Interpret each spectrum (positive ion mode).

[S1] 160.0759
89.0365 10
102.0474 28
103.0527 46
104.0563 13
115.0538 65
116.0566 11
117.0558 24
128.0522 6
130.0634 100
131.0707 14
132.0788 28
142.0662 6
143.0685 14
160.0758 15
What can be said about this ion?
Ion C10H10NO+, likely [M+H]+ of C10H9NO; structure open. RT = 2.1 min.
Peak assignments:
89.0365 C7H5+ (C3H5NO lost)
103.0527 C8H7+ (C2H3NO lost)
115.0538 C9H7+ (CH3NO lost)
130.0634 C9H8N+ (CH2O lost)
132.0788 C9H10N+ (CO lost)
142.0662 C10H8N+ (H2O lost)
160.0758 precursor

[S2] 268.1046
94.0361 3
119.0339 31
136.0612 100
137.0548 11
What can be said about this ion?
Ion C10H14N5O4+, likely [M+H]+ of C10H13N5O4; structure open. Likely class: Purine nucleosides. RT = 2.6 min.
Candidates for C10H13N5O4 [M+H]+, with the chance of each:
Adenosine, Nc1ncnc2c1ncn2C1OC(CO)C(O)C1O: 30%
Nc1ncnc2c1ncn2C(CO)OC(C=O)CO: 5%
4-(6-aminopurin-9-yl)-2-(hydroxymethyl)oxolane-3,4-diol, Nc1ncnc2c1ncn2C1(O)COC(CO)C1O: 5%
2-(hydroxymethyl)-5-(2-imino-1H-purin-9-yl)oxolane-3,4-diol, N=c1nc2c(c[nH]1)ncn2C1OC(CO)C(O)C1O: 3%
other: 57%
Peak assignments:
136.0612 C5H6N5+ (C5H8O4 lost)
137.0548 C3H9N2O4+ (C7H5N3 lost)

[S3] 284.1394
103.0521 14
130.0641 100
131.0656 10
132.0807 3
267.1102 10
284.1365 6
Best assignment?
Composition C16H18N3O2+; not identified further. RT = 8.6 min.
Peak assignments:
103.0521 C8H7+ (C8H11N3O2 lost)
130.0641 C9H8N+ (C7H10N2O2 lost)
267.1102 C16H15N2O2+ (NH3 lost)
284.1365 precursor

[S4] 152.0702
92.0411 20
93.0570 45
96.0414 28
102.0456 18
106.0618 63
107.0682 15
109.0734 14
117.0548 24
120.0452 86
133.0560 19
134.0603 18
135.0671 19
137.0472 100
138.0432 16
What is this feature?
Ion C8H10NO2+, likely [M+H]+ of C8H9NO2; structure open. RT = 8.6 min.
Candidates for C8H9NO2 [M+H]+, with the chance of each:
4-(Methylamino)benzoic acid, CNc1ccc(C(=O)O)cc1: 25%
CC1=C(C)C(=NO)C=CC1=O: 20%
CCC1=CC(=NO)C=CC1=O: 9%
3-(3-pyridinyl)propanoic acid, O=C(O)CCc1cccnc1: 5%
other: 41%
Peak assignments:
120.0452 C7H6NO+ (CH4O lost)
134.0603 C8H8NO+ (H2O lost)

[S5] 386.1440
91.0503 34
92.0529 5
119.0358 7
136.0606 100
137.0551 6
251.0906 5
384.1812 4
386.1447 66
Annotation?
Ion C18H20N5O5+, likely [M+H]+ of C18H19N5O5; structure open. RT = 9.7 min.
Candidates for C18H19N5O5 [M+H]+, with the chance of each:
Cc1ccc(C(=O)OCC2OC(n3cnc4c(N)ncnc43)C(O)C2O)cc1: 13%
Nc1ncnc2c1ncn2C1OC(COC(=O)Cc2ccccc2)C(O)C1O: 10%
other: 77%
Peak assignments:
91.0503 C2H7N2O2+
119.0358 C5H3N4+
137.0551 C3H9N2O4+
386.1447 precursor

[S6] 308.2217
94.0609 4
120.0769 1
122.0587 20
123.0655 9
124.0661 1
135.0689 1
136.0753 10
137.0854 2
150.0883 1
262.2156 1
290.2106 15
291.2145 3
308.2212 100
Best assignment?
Ion C18H30NO3+, likely [M+H]+ of C18H29NO3; structure open. RT = 11.2 min.
Candidates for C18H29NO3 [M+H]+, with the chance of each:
1-hydroxy-12-(5-hydroxy-6-methylpyridin-2-yl)dodecan-6-one, Cc1nc(CCCCCCC(=O)CCCCCO)ccc1O: 18%
Cc1ccc(O)c(CCCCCCCCCCCC(=O)O)n1 (in silico): 4%
other: 78%
Peak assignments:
122.0587 C7H8NO+ (C11H22O2 lost)
136.0753 C8H10NO+ (C10H20O2 lost)
262.2156 C17H28NO+ (CH2O2 lost)
290.2106 C18H28NO2+ (H2O lost)
308.2212 precursor

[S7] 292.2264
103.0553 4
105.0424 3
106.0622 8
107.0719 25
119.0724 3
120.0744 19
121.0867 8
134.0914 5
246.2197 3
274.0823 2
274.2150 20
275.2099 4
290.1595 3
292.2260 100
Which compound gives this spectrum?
Composition C18H30NO2+; not identified further. RT = 11.6 min.
Peak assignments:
103.0553 C8H7+ (C10H23NO2 lost)
246.2197 C17H28N+ (CH2O2 lost)
274.2150 C18H28NO+ (H2O lost)
292.2260 precursor

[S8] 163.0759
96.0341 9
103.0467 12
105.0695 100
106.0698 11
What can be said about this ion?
Composition C10H11O2+; not identified further. RT = 12.1 min.
Candidates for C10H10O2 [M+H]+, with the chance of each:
Safrole, C=CCc1ccc2c(c1)OCO2: 15%
other: 85%
Peak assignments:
105.0695 C8H9+ (C2H2O2 lost)

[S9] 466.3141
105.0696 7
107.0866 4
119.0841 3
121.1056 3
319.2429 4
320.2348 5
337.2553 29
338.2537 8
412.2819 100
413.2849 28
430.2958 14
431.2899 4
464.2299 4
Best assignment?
glycocholic acid, CC(CCC(=O)NCC(=O)O)C1CCC2C3C(O)CC4CC(O)CCC4(C)C3CC(O)C12C or a close isomer (C26H43NO6, [M+H]+). Likely class: Steroids and steroid derivatives. RT = 12.5 min.
Candidates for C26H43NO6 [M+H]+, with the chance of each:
glycocholic acid, CC(CCC(=O)NCC(=O)O)C1CCC2C3C(O)CC4CC(O)CCC4(C)C3CC(O)C12C: 28%
CC(CCC(=O)NCC(=O)O)C1CCC2C3(O)CCC4CC(O)CCC4(C)C3CC(O)C12C: 12%
other: 60%
Peak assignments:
105.0696 C8H9+
107.0866 C8H11+
320.2348 C23H30N+ (C3H14O6 lost)
337.2553 C17H37O6+ (C9H7N lost)
338.2537 C16H36NO6+ (C10H8 lost)
412.2819 C26H38NO3+ (3 H2O lost)
430.2958 C26H40NO4+ (2 H2O lost)

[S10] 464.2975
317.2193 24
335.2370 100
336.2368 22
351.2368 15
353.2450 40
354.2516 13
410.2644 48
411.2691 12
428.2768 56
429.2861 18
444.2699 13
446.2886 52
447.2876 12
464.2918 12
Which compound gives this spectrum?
Ion C26H42NO6+, likely [M+H]+ of C26H41NO6; structure open. Likely class: Steroids and steroid derivatives. RT = 13.1 min.
Candidates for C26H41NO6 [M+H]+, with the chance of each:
7-oxo-glycodeoxycholate, CC(CCC(=O)NCC(=O)O)C1CCC2C3C(=O)CC4CC(O)CCC4(C)C3CC(O)C12C: 17%
other: 83%
Peak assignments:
335.2370 C24H31O+ (C2H11NO5 lost)
336.2368 C16H34NO6+ (C10H8 lost)
353.2450 C24H33O2+ (C2H9NO4 lost)
428.2768 C26H38NO4+ (2 H2O lost)
446.2886 C26H40NO5+ (H2O lost)

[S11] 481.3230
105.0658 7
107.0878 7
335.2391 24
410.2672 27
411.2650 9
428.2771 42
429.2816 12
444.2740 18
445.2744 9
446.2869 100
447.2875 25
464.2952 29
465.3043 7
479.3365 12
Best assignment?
Ion C26H45N2O6+, likely [M+NH4]+ of C26H41NO6; structure open. Likely class: Steroids and steroid derivatives. RT = 13.1 min.
Candidates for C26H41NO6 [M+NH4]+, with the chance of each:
7-oxo-glycodeoxycholate, CC(CCC(=O)NCC(=O)O)C1CCC2C3C(=O)CC4CC(O)CCC4(C)C3CC(O)C12C: 18%
other: 82%
Peak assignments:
105.0658 C3H9N2O2+
410.2672 C26H36NO3+ (H9NO3 lost)
411.2650 C25H35N2O3+ (CH10O3 lost)
428.2771 C26H38NO4+ (2 H2O + NH3 lost)
446.2869 C26H40NO5+ (H2O + NH3 lost)
464.2952 C26H42NO6+ (NH3 lost)

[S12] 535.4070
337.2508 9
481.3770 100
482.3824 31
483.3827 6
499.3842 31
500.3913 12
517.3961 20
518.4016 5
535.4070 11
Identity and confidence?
Ion C31H55N2O5+, likely [M+H]+ of C31H54N2O5; structure open. Likely class: Steroids and steroid derivatives. RT = 13.2 min.
Candidates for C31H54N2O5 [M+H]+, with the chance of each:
N-acetyl-cadaverine-CA, CC(=O)NCCCCCNC(=O)CCC(C)C1CCC2C3C(O)CC4CC(O)CCC4(C)C3CC(O)C12C (in silico): 10%
CC(=O)NCCCCCNC(=O)CCC(C)C1CCC2C3C(O)C(O)C4CC(O)CCC4(C)C3CCC12C (in silico): 4%
other: 86%
Peak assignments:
337.2508 C19H33N2O3+ (C12H22O2 lost)
481.3770 C31H49N2O2+ (3 H2O lost)
499.3842 C31H51N2O3+ (2 H2O lost)
517.3961 C31H53N2O4+ (H2O lost)
535.4070 precursor

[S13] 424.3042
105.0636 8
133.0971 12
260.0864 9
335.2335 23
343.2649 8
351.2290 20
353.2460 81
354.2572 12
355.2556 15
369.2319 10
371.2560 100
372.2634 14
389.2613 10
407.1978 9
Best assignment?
Ion C24H42NO5+, likely [M+NH4]+ of C24H38O5; structure open. Likely class: Steroids and steroid derivatives. RT = 13.6 min.
Candidates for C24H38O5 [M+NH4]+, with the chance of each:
3-alpha-7-beta-12-keto, CC(CCC(=O)O)C1CCC2C3C(O)CC4CC(O)CCC4(C)C3CC(=O)C12C: 26%
7-Ketodeoxycholic acid, CC(CCC(=O)O)C1CCC2C3C(=O)CC4CC(O)CCC4(C)C3CC(O)C12C: 15%
3beta,7alpha,12alpha-Trihydroxychol-5-en-24-oic Acid, CC(CCC(=O)O)C1CCC2C3C(O)C=C4CC(O)CCC4(C)C3CC(O)C12C: 8%
3-Dehydrocholic acid, CC(CCC(=O)O)C1CCC2C3C(O)CC4CC(=O)CCC4(C)C3CC(O)C12C: 5%
other: 46%
Peak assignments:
335.2335 C24H31O+ (H11NO4 lost)
343.2649 C23H35O2+ (CH7NO3 lost)
353.2460 C24H33O2+ (H9NO3 lost)
371.2560 C24H35O3+ (2 H2O + NH3 lost)

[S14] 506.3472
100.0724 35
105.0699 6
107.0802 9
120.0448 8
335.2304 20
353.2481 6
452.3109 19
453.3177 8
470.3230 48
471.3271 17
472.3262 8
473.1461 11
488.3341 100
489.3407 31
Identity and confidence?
Ion C29H48NO6+, likely [M+H]+ of C29H47NO6; structure open. Likely class: Steroids and steroid derivatives. RT = 13.8 min.
Peak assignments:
105.0699 C8H9+
120.0448 C7H6NO+
453.3177 C26H45O6+ (C3H3N lost)
470.3230 C29H44NO4+ (2 H2O lost)
488.3341 C29H46NO5+ (H2O lost)

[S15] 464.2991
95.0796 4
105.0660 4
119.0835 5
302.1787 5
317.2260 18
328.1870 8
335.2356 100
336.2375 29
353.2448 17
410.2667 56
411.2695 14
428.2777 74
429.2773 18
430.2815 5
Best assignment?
Composition C26H42NO6+; not identified further. Likely class: Steroids and steroid derivatives. RT = 14.1 min.
Peak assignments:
119.0835 C9H11+
317.2260 C24H29+ (C2H13NO6 lost)
335.2356 C24H31O+ (C2H11NO5 lost)
353.2448 C24H33O2+ (C2H9NO4 lost)
410.2667 C26H36NO3+ (3 H2O lost)
428.2777 C26H38NO4+ (2 H2O lost)

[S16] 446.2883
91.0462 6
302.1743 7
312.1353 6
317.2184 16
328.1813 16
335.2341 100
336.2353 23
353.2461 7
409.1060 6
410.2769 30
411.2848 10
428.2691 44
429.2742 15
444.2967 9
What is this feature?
Composition C26H40NO5+; not identified further. This ion alone may not settle the call. RT = 14.2 min.
Peak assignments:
302.1743 C18H24NO3+ (C8H16O2 lost)
335.2341 C24H31O+ (C2H9NO4 lost)
353.2461 C24H33O2+ (C2H7NO3 lost)

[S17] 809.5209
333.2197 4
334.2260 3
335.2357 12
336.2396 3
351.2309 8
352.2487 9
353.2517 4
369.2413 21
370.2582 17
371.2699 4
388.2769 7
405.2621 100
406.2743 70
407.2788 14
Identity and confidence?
Composition C48H73O10+; not identified further. Likely class: Steroids and steroid derivatives. RT = 14.3 min.
Peak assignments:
335.2357 C24H31O+
351.2309 C24H31O2+
369.2413 C24H33O3+
405.2621 C24H37O5+

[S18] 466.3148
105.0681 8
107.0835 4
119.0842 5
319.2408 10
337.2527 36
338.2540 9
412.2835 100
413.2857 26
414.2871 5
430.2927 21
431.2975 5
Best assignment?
Composition C26H44NO6+; not identified further. Likely class: Steroids and steroid derivatives. RT = 14.3 min.
Peak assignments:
105.0681 C8H9+
107.0835 C8H11+
119.0842 C9H11+
319.2408 C24H31+ (C2H13NO6 lost)
337.2527 C24H33O+ (C2H11NO5 lost)
412.2835 C26H38NO3+ (3 H2O lost)
430.2927 C26H40NO4+ (2 H2O lost)

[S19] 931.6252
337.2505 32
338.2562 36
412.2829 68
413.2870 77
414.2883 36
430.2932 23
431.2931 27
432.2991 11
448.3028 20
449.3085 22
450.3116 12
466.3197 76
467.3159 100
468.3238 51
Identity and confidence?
Composition C52H87N2O12+; not identified further. Likely class: Steroids and steroid derivatives. RT = 14.4 min.
Peak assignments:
412.2829 C26H38NO3+
430.2932 C26H40NO4+
449.3085 C23H45O8+
450.3116 C33H40N+
468.3238 C33H42NO+

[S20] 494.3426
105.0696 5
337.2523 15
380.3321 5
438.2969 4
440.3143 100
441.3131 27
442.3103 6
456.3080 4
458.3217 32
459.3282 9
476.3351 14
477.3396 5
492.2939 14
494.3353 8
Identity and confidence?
Ion C28H48NO6+, likely [M+H]+ of C28H47NO6; structure open. RT = 14.6 min.
Candidates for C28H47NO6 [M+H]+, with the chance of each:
CCOC(=O)CNC(=O)CCC(C)C1CCC2C3C(O)CC4CC(O)CCC4(C)C3CC(O)C12C: 21%
other: 79%
Peak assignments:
105.0696 C8H9+
380.3321 C27H42N+ (CH6O6 lost)
440.3143 C28H42NO3+ (3 H2O lost)
442.3103 C24H44NO6+ (C4H4 lost)
458.3217 C28H44NO4+ (2 H2O lost)
476.3351 C28H46NO5+ (H2O lost)

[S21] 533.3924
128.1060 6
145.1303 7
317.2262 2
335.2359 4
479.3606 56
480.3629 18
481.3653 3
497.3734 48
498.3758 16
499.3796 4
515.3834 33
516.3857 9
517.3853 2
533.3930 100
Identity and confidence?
Ion C31H53N2O5+, likely [M+H]+ of C31H52N2O5; structure open. Likely class: Steroids and steroid derivatives. RT = 14.7 min.
Candidates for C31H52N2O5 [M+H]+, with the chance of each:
CC(=O)NCCCCCNC(=O)CCC(C)C1CCC2C3C(=O)CC4CC(O)CCC4(C)C3CC(O)C12C (in silico): 19%
other: 81%
Peak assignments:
128.1060 C7H14NO+
479.3606 C31H47N2O2+ (3 H2O lost)
497.3734 C31H49N2O3+ (2 H2O lost)
515.3834 C31H51N2O4+ (H2O lost)
533.3930 precursor

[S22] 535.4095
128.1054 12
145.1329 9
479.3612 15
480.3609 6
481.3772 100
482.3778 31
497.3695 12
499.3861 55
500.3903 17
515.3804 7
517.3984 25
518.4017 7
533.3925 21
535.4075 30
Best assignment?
Ion C31H55N2O5+, likely [M+H]+ of C31H54N2O5; structure open. Likely class: Steroids and steroid derivatives. RT = 14.8 min.
Candidates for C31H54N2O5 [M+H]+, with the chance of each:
N-acetyl-cadaverine-CA, CC(=O)NCCCCCNC(=O)CCC(C)C1CCC2C3C(O)CC4CC(O)CCC4(C)C3CC(O)C12C (in silico): 10%
CC(=O)NCCCCCNC(=O)CCC(C)C1CCC2C3C(O)C(O)C4CC(O)CCC4(C)C3CCC12C (in silico): 4%
other: 86%
Peak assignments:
128.1054 C7H14NO+
145.1329 C7H17N2O+
480.3609 C28H50NO5+ (C3H5N lost)
481.3772 C31H49N2O2+ (3 H2O lost)
499.3861 C31H51N2O3+ (2 H2O lost)
517.3984 C31H53N2O4+ (H2O lost)
535.4075 precursor

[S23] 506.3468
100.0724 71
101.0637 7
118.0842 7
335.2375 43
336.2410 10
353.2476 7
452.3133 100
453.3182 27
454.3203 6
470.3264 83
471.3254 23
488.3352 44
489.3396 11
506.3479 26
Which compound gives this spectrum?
Ion C29H48NO6+, likely [M+H]+ of C29H47NO6; structure open. RT = 14.9 min.
Peak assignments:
118.0842 C5H12NO2+
335.2375 C17H35O6+ (C12H13N lost)
452.3133 C29H42NO3+ (3 H2O lost)
470.3264 C29H44NO4+ (2 H2O lost)
488.3352 C29H46NO5+ (H2O lost)
506.3479 precursor

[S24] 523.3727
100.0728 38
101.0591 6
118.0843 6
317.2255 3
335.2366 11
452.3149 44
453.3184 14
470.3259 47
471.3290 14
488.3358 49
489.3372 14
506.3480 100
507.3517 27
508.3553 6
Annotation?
Ion C29H51N2O6+, likely [M+NH4]+ of C29H47NO6; structure open. Likely class: Steroids and steroid derivatives. RT = 14.9 min.
Peak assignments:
101.0591 C5H9O2+
118.0843 C5H12NO2+
452.3149 C29H42NO3+ (H9NO3 lost)
470.3259 C29H44NO4+ (2 H2O + NH3 lost)
488.3358 C29H46NO5+ (H2O + NH3 lost)
506.3480 C29H48NO6+ (NH3 lost)

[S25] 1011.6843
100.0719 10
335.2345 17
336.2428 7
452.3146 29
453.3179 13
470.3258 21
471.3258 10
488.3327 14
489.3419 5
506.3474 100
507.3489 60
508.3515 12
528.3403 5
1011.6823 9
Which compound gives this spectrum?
Composition C58H95N2O12+; not identified further. Likely class: Steroids and steroid derivatives. RT = 14.9 min.
Peak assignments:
506.3474 C29H48NO6+
1011.6823 precursor

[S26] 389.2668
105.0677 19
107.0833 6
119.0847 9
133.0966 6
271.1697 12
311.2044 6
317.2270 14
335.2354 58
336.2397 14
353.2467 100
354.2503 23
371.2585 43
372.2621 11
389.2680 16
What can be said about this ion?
Composition C24H37O4+; not identified further. Likely class: Steroids and steroid derivatives. RT = 15.0 min.
Peak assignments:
105.0677 C8H9+
107.0833 C8H11+
119.0847 C9H11+
271.1697 C18H23O2+ (C6H14O2 lost)
317.2270 C24H29+ (H8O4 lost)
335.2354 C24H31O+ (3 H2O lost)
353.2467 C24H33O2+ (2 H2O lost)
371.2585 C24H35O3+ (H2O lost)
389.2680 precursor

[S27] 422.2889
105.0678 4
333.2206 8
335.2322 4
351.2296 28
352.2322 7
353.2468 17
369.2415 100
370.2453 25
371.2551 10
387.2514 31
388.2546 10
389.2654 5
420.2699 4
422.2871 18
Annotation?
Ion C24H40NO5+, likely [M+NH4]+ of C24H36O5; structure open. Likely class: Steroids and steroid derivatives. RT = 15.2 min.
Candidates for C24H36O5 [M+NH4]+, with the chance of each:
3a-7,12-diketo-cholanic-acid, CC(CCC(=O)O)C1CCC2C3C(=O)CC4CC(O)CCC4(C)C3CC(=O)C12C: 15%
3alpha,12alpha-Dihydroxy-6-oxo-5beta-chol-7-en-24-oic Acid, CC(CCC(=O)O)C1CCC2C3=CC(=O)C4CC(O)CCC4(C)C3CC(O)C21C: 6%
6,7-diketolithocholic acid, CC(CCC(=O)O)C1CCC2C3C(=O)C(=O)C4CC(O)CCC4(C)C3CCC12C: 5%
other: 74%
Peak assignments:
333.2206 C24H29O+ (H11NO4 lost)
351.2296 C24H31O2+ (H9NO3 lost)
369.2415 C24H33O3+ (2 H2O + NH3 lost)
387.2514 C24H35O4+ (H2O + NH3 lost)
422.2871 precursor

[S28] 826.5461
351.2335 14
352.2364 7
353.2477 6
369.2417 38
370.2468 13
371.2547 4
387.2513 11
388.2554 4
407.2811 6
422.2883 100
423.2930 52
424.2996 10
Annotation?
Ion C48H76NO10+, likely [2M+NH4]+ of C24H36O5; structure open. Likely class: Steroids and steroid derivatives. This ion alone may not settle the call. RT = 15.2 min.
Peak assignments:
353.2477 C24H33O2+
369.2417 C24H33O3+
371.2547 C24H35O3+
387.2513 C24H35O4+
422.2883 C24H40NO5+
423.2930 C21H43O8+

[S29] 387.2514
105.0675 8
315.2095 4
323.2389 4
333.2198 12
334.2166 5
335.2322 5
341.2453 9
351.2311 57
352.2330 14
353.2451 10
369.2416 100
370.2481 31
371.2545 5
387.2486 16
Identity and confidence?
Composition C24H35O4+; not identified further. Likely class: Steroids and steroid derivatives. Possibly formed in the source. RT = 15.2 min.
Peak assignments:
333.2198 C24H29O+ (3 H2O lost)
341.2453 C23H33O2+ (CH2O2 lost)
351.2311 C24H31O2+ (2 H2O lost)
369.2416 C24H33O3+ (H2O lost)
387.2486 precursor

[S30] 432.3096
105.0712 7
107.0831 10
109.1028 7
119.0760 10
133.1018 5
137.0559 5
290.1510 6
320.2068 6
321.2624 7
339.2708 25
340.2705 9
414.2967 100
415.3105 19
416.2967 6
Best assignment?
Composition C26H42NO4+; not identified further. Possibly formed in the source. RT = 15.4 min.
Peak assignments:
133.1018 C10H13+
414.2967 C26H40NO3+ (H2O lost)

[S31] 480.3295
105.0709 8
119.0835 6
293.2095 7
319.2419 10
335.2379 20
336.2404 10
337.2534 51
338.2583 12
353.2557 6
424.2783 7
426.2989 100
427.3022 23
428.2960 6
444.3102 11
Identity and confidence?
Ion C27H46NO6+, likely [M+H]+ of C27H45NO6; structure open. RT = 15.9 min.
Peak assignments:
105.0709 C8H9+
119.0835 C9H11+
293.2095 C18H29O3+ (C9H17NO3 lost)
319.2419 C24H31+ (C3H15NO6 lost)
426.2989 C27H40NO3+ (3 H2O lost)
428.2960 C23H42NO6+ (C4H4 lost)
444.3102 C27H42NO4+ (2 H2O lost)

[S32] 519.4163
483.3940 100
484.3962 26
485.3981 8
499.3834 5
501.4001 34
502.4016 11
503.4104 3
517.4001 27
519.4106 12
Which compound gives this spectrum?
Ion C31H55N2O4+, likely [M+H]+ of C31H54N2O4; structure open. RT = 16.0 min.
Candidates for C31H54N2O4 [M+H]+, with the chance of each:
CC(=O)NCCCCCNC(=O)CCC(C)C1CCC2C3CCC4CC(O)CCC4(C)C3CC(O)C12C (in silico): 16%
other: 84%
Peak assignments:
483.3940 C31H51N2O2+ (2 H2O lost)
501.4001 C31H53N2O3+ (H2O lost)
519.4106 precursor

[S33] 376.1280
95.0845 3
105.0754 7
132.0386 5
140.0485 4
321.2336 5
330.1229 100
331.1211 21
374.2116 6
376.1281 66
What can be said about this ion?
Ion C21H18N3O4+, likely [M+H]+ of C21H17N3O4; structure open. RT = 16.0 min.
Candidates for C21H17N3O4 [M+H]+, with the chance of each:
O=C(NC(Cc1ccc(O)cc1)C(=O)O)c1cc2c(cn1)[nH]c1ccccc12: 17%
O=C(NC(Cc1ccc(O)cc1)C(=O)O)c1nccc2c1[nH]c1ccccc12 (in silico): 10%
other: 73%
Peak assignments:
132.0386 C3H6N3O3+
330.1229 C20H16N3O2+ (CH2O2 lost)
376.1281 precursor

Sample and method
Organism or sample type: Bacteria (unidentified marine isolate)
Instrument: micrOTOF-Q II
Study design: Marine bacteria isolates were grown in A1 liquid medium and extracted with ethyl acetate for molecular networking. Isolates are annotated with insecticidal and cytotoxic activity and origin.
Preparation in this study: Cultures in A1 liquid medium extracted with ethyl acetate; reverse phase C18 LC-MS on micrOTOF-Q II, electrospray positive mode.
Material: bacterial culture extract
Medium: A1 liquid medium
Insecticidal activity class: C
Extract: ethyl acetate
Method: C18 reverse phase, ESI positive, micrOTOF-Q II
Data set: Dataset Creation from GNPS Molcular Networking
